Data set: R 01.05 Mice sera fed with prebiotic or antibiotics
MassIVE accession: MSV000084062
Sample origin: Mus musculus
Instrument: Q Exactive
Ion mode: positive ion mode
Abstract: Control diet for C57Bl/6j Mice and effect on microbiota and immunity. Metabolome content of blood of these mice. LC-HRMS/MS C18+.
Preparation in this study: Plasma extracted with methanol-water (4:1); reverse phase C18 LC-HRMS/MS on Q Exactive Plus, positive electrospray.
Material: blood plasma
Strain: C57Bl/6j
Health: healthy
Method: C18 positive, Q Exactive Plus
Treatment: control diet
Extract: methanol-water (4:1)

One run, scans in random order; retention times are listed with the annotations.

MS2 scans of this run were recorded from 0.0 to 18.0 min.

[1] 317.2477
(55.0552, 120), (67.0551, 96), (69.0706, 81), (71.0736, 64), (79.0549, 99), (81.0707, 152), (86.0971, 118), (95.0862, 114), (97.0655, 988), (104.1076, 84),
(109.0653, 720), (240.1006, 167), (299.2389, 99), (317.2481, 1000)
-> C21H33O2+ fits the precursor and fragments; [M+H]+ of C21H32O2. Structure not assigned. RT 9.6 min.
Peaks:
m/z 317.2481 precursor
m/z 299.2389 C21H31O+
m/z 109.0653 C7H9O+
m/z 97.0655 C6H9O+
m/z 95.0862 C7H11+
m/z 81.0707 C6H9+
m/z 79.0549 C6H7+
m/z 69.0706 C5H9+
m/z 67.0551 C5H7+
m/z 55.0552 C4H7+

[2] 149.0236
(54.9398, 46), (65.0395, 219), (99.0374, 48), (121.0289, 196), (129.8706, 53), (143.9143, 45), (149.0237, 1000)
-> Composition C8H5O3+; not identified further. RT 7.1 min.
Peaks:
m/z 149.0237 precursor
m/z 121.0289 C7H5O2+
m/z 65.0395 C5H5+

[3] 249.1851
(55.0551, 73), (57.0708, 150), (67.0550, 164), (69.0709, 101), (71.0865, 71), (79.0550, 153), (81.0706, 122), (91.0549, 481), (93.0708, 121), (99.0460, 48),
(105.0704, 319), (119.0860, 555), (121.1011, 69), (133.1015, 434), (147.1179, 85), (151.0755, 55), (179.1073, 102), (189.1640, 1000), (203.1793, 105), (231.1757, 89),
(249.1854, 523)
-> Composition C16H25O2+; not identified further. RT 11.6 min.
Peaks:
m/z 249.1854 precursor
m/z 231.1757 C16H23O+
m/z 189.1640 C14H21+
m/z 179.1073 C11H15O2+
m/z 151.0755 C9H11O2+
m/z 147.1179 C11H15+
m/z 133.1015 C10H13+
m/z 121.1011 C9H13+
m/z 119.0860 C9H11+
m/z 105.0704 C8H9+
m/z 93.0708 C7H9+
m/z 91.0549 C7H7+
m/z 81.0706 C6H9+
m/z 79.0550 C6H7+
m/z 71.0865 C5H11+
m/z 69.0709 C5H9+
m/z 67.0550 C5H7+
m/z 57.0708 C4H9+
m/z 55.0551 C4H7+

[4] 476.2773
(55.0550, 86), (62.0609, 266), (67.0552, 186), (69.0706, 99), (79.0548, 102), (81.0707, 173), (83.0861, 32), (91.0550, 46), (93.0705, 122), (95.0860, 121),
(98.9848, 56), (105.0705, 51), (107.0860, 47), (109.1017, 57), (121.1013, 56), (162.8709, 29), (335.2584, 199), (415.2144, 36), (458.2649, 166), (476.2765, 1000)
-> [M+H]+ of LPE 18:3, C23H42NO7P (rule-based lipid annotation). RT 9.0 min.
Peaks:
m/z 476.2765 precursor
m/z 415.2144 C20H34NO6P+•
m/z 121.1013 C9H13+
m/z 109.1017 C8H13+
m/z 107.0860 C8H11+
m/z 105.0705 C8H9+
m/z 98.9848 H4O4P+
m/z 95.0860 C7H11+
m/z 93.0705 C7H9+
m/z 91.0550 C7H7+
m/z 83.0861 C6H11+
m/z 81.0707 C6H9+
m/z 79.0548 C6H7+
m/z 69.0706 C5H9+
m/z 67.0552 C5H7+
m/z 62.0609 C2H8NO+
m/z 55.0550 C4H7+

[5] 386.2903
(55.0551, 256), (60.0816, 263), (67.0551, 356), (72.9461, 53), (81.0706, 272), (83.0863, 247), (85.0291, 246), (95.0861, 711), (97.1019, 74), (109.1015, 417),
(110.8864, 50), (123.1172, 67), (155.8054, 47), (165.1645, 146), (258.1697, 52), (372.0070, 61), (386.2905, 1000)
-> Composition C21H40NO5+; not identified further. RT 6.9 min.
Peaks:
m/z 386.2905 precursor
m/z 165.1645 C12H21+
m/z 123.1172 C9H15+
m/z 109.1015 C8H13+
m/z 97.1019 C7H13+
m/z 95.0861 C7H11+
m/z 85.0291 C4H5O2+
m/z 83.0863 C6H11+
m/z 81.0706 C6H9+
m/z 67.0551 C5H7+
m/z 60.0816 C3H10N+
m/z 55.0551 C4H7+

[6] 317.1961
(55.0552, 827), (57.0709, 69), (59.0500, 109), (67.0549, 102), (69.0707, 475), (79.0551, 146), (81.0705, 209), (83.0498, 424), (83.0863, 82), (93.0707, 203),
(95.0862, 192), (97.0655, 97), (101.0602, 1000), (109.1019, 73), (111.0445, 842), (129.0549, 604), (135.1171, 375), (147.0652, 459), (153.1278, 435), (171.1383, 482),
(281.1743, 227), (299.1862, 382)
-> C16H29O6+; most likely C16H28O6 as [M+H]+. No structure assigned. RT 7.3 min.
Peaks:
m/z 299.1862 C16H27O5+
m/z 171.1383 C10H19O2+
m/z 153.1278 C10H17O+
m/z 147.0652 C6H11O4+
m/z 135.1171 C10H15+
m/z 129.0549 C6H9O3+
m/z 111.0445 C6H7O2+
m/z 109.1019 C8H13+
m/z 101.0602 C5H9O2+
m/z 97.0655 C6H9O+
m/z 95.0862 C7H11+
m/z 93.0707 C7H9+
m/z 83.0863 C6H11+
m/z 83.0498 C5H7O+
m/z 81.0705 C6H9+
m/z 79.0551 C6H7+
m/z 69.0707 C5H9+
m/z 67.0549 C5H7+
m/z 59.0500 C3H7O+
m/z 57.0709 C4H9+
m/z 55.0552 C4H7+

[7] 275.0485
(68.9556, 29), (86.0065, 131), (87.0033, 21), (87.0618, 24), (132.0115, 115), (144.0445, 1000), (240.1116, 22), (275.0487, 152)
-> C13H11N2O3S+; most likely C13H10N2O3S as [M+H]+. No structure assigned. RT 6.3 min.
Peaks:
m/z 275.0487 precursor
m/z 144.0445 C9H6NO+
m/z 132.0115 C4H6NO2S+
m/z 86.0065 C3H4NS+
Chance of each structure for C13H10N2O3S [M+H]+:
Indolokine A4, O=C(C1=NC(C(=O)O)CS1)c1c[nH]c2ccccc12 (0.49)
none of these (0.51)

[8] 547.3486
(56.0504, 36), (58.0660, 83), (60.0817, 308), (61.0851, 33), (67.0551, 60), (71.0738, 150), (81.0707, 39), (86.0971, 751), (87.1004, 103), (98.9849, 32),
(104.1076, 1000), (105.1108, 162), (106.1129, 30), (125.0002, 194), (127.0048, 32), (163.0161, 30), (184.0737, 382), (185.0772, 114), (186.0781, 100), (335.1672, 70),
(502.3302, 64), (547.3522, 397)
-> Best formula C27H51N2O7P as [M+H]+; not identified further. RT 10.1 min.
Peaks:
m/z 547.3522 precursor
m/z 502.3302 C26H49NO6P+
m/z 184.0737 C5H15NO4P+
m/z 125.0002 C2H6O4P+
m/z 104.1076 C5H14NO+
m/z 86.0971 C5H12N+
m/z 67.0551 C5H7+
m/z 60.0817 C3H10N+
m/z 58.0660 C3H8N+

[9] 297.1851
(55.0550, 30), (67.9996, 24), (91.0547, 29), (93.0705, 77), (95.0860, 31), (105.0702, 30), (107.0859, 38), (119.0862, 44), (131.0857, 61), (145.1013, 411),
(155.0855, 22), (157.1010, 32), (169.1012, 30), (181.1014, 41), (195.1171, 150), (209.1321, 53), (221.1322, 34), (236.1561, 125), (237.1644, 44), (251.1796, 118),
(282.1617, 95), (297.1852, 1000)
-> Composition C20H25O2+; not identified further. Class: Prenol lipids. RT 6.5 min.
Peaks:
m/z 297.1852 precursor
m/z 282.1617 C19H22O2+•
m/z 237.1644 C18H21+
m/z 195.1171 C15H15+
m/z 181.1014 C14H13+
m/z 169.1012 C13H13+
m/z 157.1010 C12H13+
m/z 155.0855 C12H11+
m/z 145.1013 C11H13+
m/z 131.0857 C10H11+
m/z 119.0862 C9H11+
m/z 107.0859 C8H11+
m/z 105.0702 C8H9+
m/z 95.0860 C7H11+
m/z 93.0705 C7H9+
m/z 91.0547 C7H7+
m/z 55.0550 C4H7+

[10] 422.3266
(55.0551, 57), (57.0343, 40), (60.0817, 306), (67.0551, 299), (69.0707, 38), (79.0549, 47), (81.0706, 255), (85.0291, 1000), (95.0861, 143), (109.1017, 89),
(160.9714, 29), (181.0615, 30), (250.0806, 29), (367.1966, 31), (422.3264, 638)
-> Composition C25H44NO4+; not identified further. Class: Fatty Acyls. RT 8.7 min.
Peaks:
m/z 422.3264 precursor
m/z 109.1017 C8H13+
m/z 95.0861 C7H11+
m/z 85.0291 C4H5O2+
m/z 81.0706 C6H9+
m/z 79.0549 C6H7+
m/z 67.0551 C5H7+
m/z 60.0817 C3H10N+
m/z 55.0551 C4H7+

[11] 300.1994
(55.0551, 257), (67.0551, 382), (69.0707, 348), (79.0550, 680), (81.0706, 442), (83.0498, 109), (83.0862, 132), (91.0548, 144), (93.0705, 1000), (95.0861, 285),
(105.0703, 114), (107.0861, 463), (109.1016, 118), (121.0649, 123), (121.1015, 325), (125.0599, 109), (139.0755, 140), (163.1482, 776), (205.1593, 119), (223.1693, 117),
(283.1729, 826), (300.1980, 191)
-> Composition C16H30NO2S+; not identified further. RT 6.5 min.
Peaks:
m/z 300.1980 precursor
m/z 205.1593 C14H21O+
m/z 163.1482 C12H19+
m/z 139.0755 C8H11O2+
m/z 125.0599 C7H9O2+
m/z 121.1015 C9H13+
m/z 121.0649 C8H9O+
m/z 109.1016 C8H13+
m/z 107.0861 C8H11+
m/z 105.0703 C8H9+
m/z 95.0861 C7H11+
m/z 93.0705 C7H9+
m/z 91.0548 C7H7+
m/z 83.0862 C6H11+
m/z 83.0498 C5H7O+
m/z 81.0706 C6H9+
m/z 79.0550 C6H7+
m/z 69.0707 C5H9+
m/z 67.0551 C5H7+
m/z 55.0551 C4H7+

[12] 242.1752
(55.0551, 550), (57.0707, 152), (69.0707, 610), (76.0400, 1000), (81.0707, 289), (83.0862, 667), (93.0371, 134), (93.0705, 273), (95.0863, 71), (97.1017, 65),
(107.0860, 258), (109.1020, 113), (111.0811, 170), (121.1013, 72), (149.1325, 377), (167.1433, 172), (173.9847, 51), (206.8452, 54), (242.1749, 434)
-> Composition C13H24NO3+; not identified further. Class: Carboxylic acids and derivatives. RT 7.8 min.
Peaks:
m/z 242.1749 precursor
m/z 167.1433 C11H19O+
m/z 149.1325 C11H17+
m/z 121.1013 C9H13+
m/z 111.0811 C7H11O+
m/z 109.1020 C8H13+
m/z 107.0860 C8H11+
m/z 97.1017 C7H13+
m/z 95.0863 C7H11+
m/z 93.0705 C7H9+
m/z 83.0862 C6H11+
m/z 81.0707 C6H9+
m/z 76.0400 C2H6NO2+
m/z 69.0707 C5H9+
m/z 57.0707 C4H9+
m/z 55.0551 C4H7+

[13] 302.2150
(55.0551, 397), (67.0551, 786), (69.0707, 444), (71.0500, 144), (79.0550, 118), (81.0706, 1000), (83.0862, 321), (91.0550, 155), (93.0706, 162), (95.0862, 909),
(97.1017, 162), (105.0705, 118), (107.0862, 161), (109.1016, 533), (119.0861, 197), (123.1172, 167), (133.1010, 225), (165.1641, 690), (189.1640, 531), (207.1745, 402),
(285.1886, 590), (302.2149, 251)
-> Best ion formula, uncertain: C16H32NO2S+. RT 7.0 min.
Peaks:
m/z 302.2149 precursor
m/z 285.1886 C16H29O2S+
m/z 207.1745 C14H23O+
m/z 189.1640 C14H21+
m/z 165.1641 C12H21+
m/z 133.1010 C10H13+
m/z 123.1172 C9H15+
m/z 119.0861 C9H11+
m/z 109.1016 C8H13+
m/z 107.0862 C8H11+
m/z 105.0705 C8H9+
m/z 97.1017 C7H13+
m/z 95.0862 C7H11+
m/z 93.0706 C7H9+
m/z 91.0550 C7H7+
m/z 83.0862 C6H11+
m/z 81.0706 C6H9+
m/z 79.0550 C6H7+
m/z 71.0500 C4H7O+
m/z 69.0707 C5H9+
m/z 67.0551 C5H7+
m/z 55.0551 C4H7+

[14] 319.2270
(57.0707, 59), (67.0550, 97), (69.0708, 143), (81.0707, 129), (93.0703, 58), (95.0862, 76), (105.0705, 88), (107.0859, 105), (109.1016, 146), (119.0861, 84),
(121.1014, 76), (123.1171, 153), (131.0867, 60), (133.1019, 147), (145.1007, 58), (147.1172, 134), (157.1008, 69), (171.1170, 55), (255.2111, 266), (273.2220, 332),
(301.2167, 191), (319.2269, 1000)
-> Composition C20H31O3+; not identified further. Class: Prenol lipids. RT 7.0 min.
Peaks:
m/z 319.2269 precursor
m/z 301.2167 C20H29O2+
m/z 273.2220 C19H29O+
m/z 255.2111 C19H27+
m/z 171.1170 C13H15+
m/z 147.1172 C11H15+
m/z 133.1019 C10H13+
m/z 131.0867 C10H11+
m/z 123.1171 C9H15+
m/z 121.1014 C9H13+
m/z 119.0861 C9H11+
m/z 109.1016 C8H13+
m/z 107.0859 C8H11+
m/z 105.0705 C8H9+
m/z 95.0862 C7H11+
m/z 93.0703 C7H9+
m/z 81.0707 C6H9+
m/z 69.0708 C5H9+
m/z 67.0550 C5H7+
m/z 57.0707 C4H9+

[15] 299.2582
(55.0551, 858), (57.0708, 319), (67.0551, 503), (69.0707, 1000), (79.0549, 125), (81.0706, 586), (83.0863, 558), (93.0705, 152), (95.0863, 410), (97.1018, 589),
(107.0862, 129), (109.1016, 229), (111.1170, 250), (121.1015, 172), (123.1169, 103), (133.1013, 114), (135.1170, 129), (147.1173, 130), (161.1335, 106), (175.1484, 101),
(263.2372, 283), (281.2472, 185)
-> Composition C18H35O3+; not identified further. RT 11.5 min.
Peaks:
m/z 263.2372 C18H31O+
m/z 161.1335 C12H17+
m/z 147.1173 C11H15+
m/z 135.1170 C10H15+
m/z 133.1013 C10H13+
m/z 123.1169 C9H15+
m/z 121.1015 C9H13+
m/z 111.1170 C8H15+
m/z 109.1016 C8H13+
m/z 107.0862 C8H11+
m/z 97.1018 C7H13+
m/z 95.0863 C7H11+
m/z 93.0705 C7H9+
m/z 83.0863 C6H11+
m/z 81.0706 C6H9+
m/z 79.0549 C6H7+
m/z 69.0707 C5H9+
m/z 67.0551 C5H7+
m/z 57.0708 C4H9+
m/z 55.0551 C4H7+

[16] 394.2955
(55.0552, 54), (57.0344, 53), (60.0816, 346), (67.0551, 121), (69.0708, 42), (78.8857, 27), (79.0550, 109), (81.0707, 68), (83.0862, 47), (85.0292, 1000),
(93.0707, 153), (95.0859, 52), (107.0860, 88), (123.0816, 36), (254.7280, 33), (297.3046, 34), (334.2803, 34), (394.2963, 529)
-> Composition C23H40NO4+; not identified further. RT 7.9 min.
Peaks:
m/z 394.2963 precursor
m/z 107.0860 C8H11+
m/z 95.0859 C7H11+
m/z 93.0707 C7H9+
m/z 85.0292 C4H5O2+
m/z 83.0862 C6H11+
m/z 81.0707 C6H9+
m/z 79.0550 C6H7+
m/z 69.0708 C5H9+
m/z 67.0551 C5H7+
m/z 60.0816 C3H10N+
m/z 57.0344 C3H5O+
m/z 55.0552 C4H7+

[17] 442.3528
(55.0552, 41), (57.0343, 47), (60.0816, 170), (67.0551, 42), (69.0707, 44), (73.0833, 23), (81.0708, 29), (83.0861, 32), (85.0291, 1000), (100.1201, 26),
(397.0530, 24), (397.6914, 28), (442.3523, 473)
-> acylcarnitine; CAR 18:1;O; C25H47NO5; [M+H]+. The places of the oxygens and of any double bond are not determined. RT 8.8 min.
Peaks:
m/z 442.3523 precursor
m/z 85.0291 C4H5O2+
m/z 69.0707 C5H9+
m/z 67.0551 C5H7+
m/z 60.0816 C3H10N+
m/z 57.0343 C3H5O+
m/z 55.0552 C4H7+

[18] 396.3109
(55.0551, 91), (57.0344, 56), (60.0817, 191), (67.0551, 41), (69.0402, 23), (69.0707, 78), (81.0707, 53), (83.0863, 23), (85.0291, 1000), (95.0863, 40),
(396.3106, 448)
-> Composition C23H42NO4+; not identified further. Class: Fatty Acyls. RT 8.3 min.
Peaks:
m/z 396.3106 precursor
m/z 95.0863 C7H11+
m/z 85.0291 C4H5O2+
m/z 81.0707 C6H9+
m/z 69.0707 C5H9+
m/z 67.0551 C5H7+
m/z 60.0817 C3H10N+
m/z 57.0344 C3H5O+
m/z 55.0551 C4H7+
